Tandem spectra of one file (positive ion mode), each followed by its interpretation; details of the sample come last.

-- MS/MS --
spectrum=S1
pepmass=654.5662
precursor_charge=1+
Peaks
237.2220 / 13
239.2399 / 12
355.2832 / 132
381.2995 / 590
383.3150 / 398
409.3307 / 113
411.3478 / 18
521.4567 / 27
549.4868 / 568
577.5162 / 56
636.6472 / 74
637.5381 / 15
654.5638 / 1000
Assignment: [M+NH4]+ of TG 36:1, C39H72O6 (rule-based lipid annotation). Only the total of carbons and double bonds is known. Eluted at 8.5 min.
Peaks:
654.5638 = C39H76NO6+ (precursor)
549.4868 = C35H65O4+ loss of C4H11NO2
521.4567 = C33H61O4+ loss of C6H15NO2
409.3307 = C25H45O4+
383.3150 = C23H43O4+
381.2995 = C23H41O4+
355.2832 = C21H39O4+

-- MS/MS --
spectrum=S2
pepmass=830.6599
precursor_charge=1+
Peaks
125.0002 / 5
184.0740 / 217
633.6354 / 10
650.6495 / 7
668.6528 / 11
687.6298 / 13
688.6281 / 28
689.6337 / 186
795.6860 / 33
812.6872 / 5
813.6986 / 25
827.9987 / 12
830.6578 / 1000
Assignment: The ion is best explained as C47H93NO8P+. Eluted at 8.5 min.
Peaks:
830.6578 = C47H93NO8P+ (precursor)
688.6281 = C44H82NO4+ loss of C3H11O4P
687.6298 = C45H83O4+ loss of C2H10NO4P
633.6354 = C46H81+ loss of CH12NO8P
184.0740 = C5H15NO4P+

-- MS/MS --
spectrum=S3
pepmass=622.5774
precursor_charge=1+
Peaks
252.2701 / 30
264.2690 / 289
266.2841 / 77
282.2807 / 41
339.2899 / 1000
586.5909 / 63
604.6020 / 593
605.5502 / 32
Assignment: Composition C39H76NO4+; not identified further. Class: Glycerolipids. Eluted at 8.5 min.
Peaks:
339.2899 = C21H39O3+
282.2807 = C18H36NO+
266.2841 = C18H36N+
264.2690 = C18H34N+

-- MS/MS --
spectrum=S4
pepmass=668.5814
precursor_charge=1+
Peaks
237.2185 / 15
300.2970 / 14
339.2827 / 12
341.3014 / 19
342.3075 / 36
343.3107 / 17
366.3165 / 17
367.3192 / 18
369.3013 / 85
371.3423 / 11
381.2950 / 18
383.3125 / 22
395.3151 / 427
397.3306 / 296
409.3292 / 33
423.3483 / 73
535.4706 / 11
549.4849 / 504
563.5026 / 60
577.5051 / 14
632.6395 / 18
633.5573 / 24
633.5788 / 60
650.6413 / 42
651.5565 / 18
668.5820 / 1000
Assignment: Level 3: TG 37:1 | C40H74O6 | [M+NH4]+. Only the total of carbons and double bonds is known. Eluted at 8.7 min.
Peaks:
668.5820 = C40H78NO6+ (precursor)
563.5026 = C36H67O4+ loss of C4H11NO2
423.3483 = C26H47O4+
397.3306 = C24H45O4+
395.3151 = C24H43O4+
369.3013 = C22H41O4+

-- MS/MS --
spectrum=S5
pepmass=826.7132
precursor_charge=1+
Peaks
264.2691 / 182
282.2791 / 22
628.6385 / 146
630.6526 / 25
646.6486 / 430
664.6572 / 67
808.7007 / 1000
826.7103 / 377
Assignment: Ion C49H96NO8+, likely [M+H]+ of C49H95NO8; structure open. Class: Sphingolipids. Eluted at 8.7 min.
Peaks:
826.7103 = C49H96NO8+ (precursor)
808.7007 = C49H94NO7+ loss of H2O
646.6486 = C43H84NO2+ loss of C6H12O6
628.6385 = C43H82NO+ loss of C6H14O7
264.2691 = C18H34N+

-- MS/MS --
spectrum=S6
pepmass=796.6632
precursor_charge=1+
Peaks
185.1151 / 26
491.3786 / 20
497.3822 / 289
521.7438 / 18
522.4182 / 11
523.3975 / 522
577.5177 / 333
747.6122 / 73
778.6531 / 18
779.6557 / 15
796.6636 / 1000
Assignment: Ion C47H90NO8+, likely [M+NH4]+ of C47H86O8; structure open. Class: Glycerolipids. Eluted at 8.7 min.
Candidates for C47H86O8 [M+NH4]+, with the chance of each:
CCCCCCCCC=CCCCCCCCC(=O)OCC(COC(=O)CCCCCCCCCCCCCCC)OC(=O)CCCCCCCC(=O)OC (in silico), p=0.10
CCCCCCCCC=CCCCCCCCC(=O)OC(COC(=O)CCCCCCCCCCCCCCC)COC(=O)CCCCCCCC(=O)OC (in silico), p=0.08
not listed, p=0.82
Peaks:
796.6636 = C47H90NO8+ (precursor)
747.6122 = C46H83O7+ loss of CH7NO
577.5177 = C37H69O4+
523.3975 = C31H55O6+
497.3822 = C29H53O6+

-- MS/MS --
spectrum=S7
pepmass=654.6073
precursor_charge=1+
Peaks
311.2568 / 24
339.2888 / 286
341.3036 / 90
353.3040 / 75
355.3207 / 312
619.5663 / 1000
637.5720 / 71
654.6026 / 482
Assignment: Ion C40H80NO5+, likely [M+NH4]+ of C40H76O5; structure open. Class: Glycerolipids. Eluted at 8.8 min.
Peaks:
654.6026 = C40H80NO5+ (precursor)
619.5663 = C40H75O4+ loss of H2O + NH3
355.3207 = C22H43O3+
353.3040 = C22H41O3+
339.2888 = C21H39O3+

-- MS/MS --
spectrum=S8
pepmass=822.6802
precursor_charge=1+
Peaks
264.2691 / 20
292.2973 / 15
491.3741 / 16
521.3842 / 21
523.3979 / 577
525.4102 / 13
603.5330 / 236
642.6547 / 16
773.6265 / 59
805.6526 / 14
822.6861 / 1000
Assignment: Ion C49H92NO8+, likely [M+NH4]+ of C49H88O8; structure open. Class: Glycerolipids. Eluted at 8.8 min.
Candidates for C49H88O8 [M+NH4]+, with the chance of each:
CCCCCCCCC=CCCCCCCCC(=O)OCC(COC(=O)CCCCCCCC=CCCCCCCCC)OC(=O)CCCCCCCC(=O)OC (in silico), p=0.07
CCCCCCCCC=CCCCCCCCC(=O)OCC(COC(=O)CCCCCCCC(=O)OC)OC(=O)CCCCCCCC=CCCCCCCCC (in silico), p=0.06
not listed, p=0.87
Peaks:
822.6861 = C49H92NO8+ (precursor)
773.6265 = C48H85O7+ loss of CH7NO
603.5330 = C39H71O4+
523.3979 = C31H55O6+

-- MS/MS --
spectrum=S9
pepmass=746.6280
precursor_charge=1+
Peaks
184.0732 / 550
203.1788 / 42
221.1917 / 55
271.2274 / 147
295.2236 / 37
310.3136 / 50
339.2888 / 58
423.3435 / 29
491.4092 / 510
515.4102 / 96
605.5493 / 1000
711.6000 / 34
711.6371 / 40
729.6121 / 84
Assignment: Level 3: TG 43:4 | C46H80O6 | [M+NH4]+. Eluted at 8.8 min.
Peaks:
605.5493 = C39H73O4+ loss of C7H11NO2
515.4102 = C33H55O4+
491.4092 = C31H55O4+
339.2888 = C21H39O3+
271.2274 = C16H31O3+
221.1917 = C15H25O+
203.1788 = C15H23+

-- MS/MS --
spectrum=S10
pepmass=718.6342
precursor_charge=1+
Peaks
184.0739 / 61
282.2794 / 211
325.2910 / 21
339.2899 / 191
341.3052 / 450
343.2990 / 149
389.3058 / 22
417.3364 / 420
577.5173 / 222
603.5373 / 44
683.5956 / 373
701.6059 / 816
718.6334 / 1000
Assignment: Composition C45H84NO5+; not identified further. Eluted at 8.9 min.
Peaks:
718.6334 = C45H84NO5+ (precursor)
701.6059 = C45H81O5+ loss of NH3
683.5956 = C45H79O4+ loss of H2O + NH3
603.5373 = C39H71O4+ loss of C6H13NO
577.5173 = C37H69O4+ loss of C8H15NO
417.3364 = C27H45O3+
343.2990 = C24H39O+
341.3052 = C21H41O3+
339.2899 = C21H39O3+
282.2794 = C18H36NO+

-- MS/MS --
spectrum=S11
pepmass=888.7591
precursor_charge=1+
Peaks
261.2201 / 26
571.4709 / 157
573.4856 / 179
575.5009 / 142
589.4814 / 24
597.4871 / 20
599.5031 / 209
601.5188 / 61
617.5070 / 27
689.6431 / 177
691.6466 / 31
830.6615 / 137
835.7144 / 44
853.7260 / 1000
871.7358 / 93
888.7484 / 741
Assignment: Ion C55H102NO7+, likely [M+NH4]+ of C55H98O7; structure open. Class: Glycerolipids. Eluted at 9.0 min.
Peaks:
871.7358 = C55H99O7+ loss of NH3
853.7260 = C55H97O6+ loss of H2O + NH3
835.7144 = C55H95O5+ loss of 2 H2O + NH3
689.6431 = C45H85O4+ loss of C10H17NO3
601.5188 = C39H69O4+
599.5031 = C39H67O4+
573.4856 = C37H65O4+
571.4709 = C37H63O4+

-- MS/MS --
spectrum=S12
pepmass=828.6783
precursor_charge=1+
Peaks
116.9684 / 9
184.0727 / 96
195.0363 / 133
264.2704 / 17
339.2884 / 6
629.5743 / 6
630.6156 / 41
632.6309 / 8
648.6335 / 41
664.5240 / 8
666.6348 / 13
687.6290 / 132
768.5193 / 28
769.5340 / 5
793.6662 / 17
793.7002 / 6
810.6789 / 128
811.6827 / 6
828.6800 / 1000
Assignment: Lipid: PC O-40:2 (C48H94NO7P, [M+H]+). Sum composition; the individual chains are not resolved. Eluted at 9.0 min.
Peaks:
828.6800 = C48H95NO7P+ (precursor)
810.6789 = C48H93NO6P+ loss of H2O
687.6290 = C45H83O4+ loss of C3H12NO3P
648.6335 = C42H82NO3+ loss of C6H13O4P
339.2884 = C21H39O3+
264.2704 = C18H34N+
184.0727 = C5H15NO4P+

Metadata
Source: Mus musculus
Study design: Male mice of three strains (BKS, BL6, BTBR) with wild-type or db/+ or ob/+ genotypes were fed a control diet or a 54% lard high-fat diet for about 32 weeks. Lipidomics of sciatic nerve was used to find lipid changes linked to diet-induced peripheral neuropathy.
This injection: treatment: control diet; genotype: wild type; method: QTOF positive mode; material: sciatic nerve; strain: BTBR; time: 36 weeks of age
Dataset: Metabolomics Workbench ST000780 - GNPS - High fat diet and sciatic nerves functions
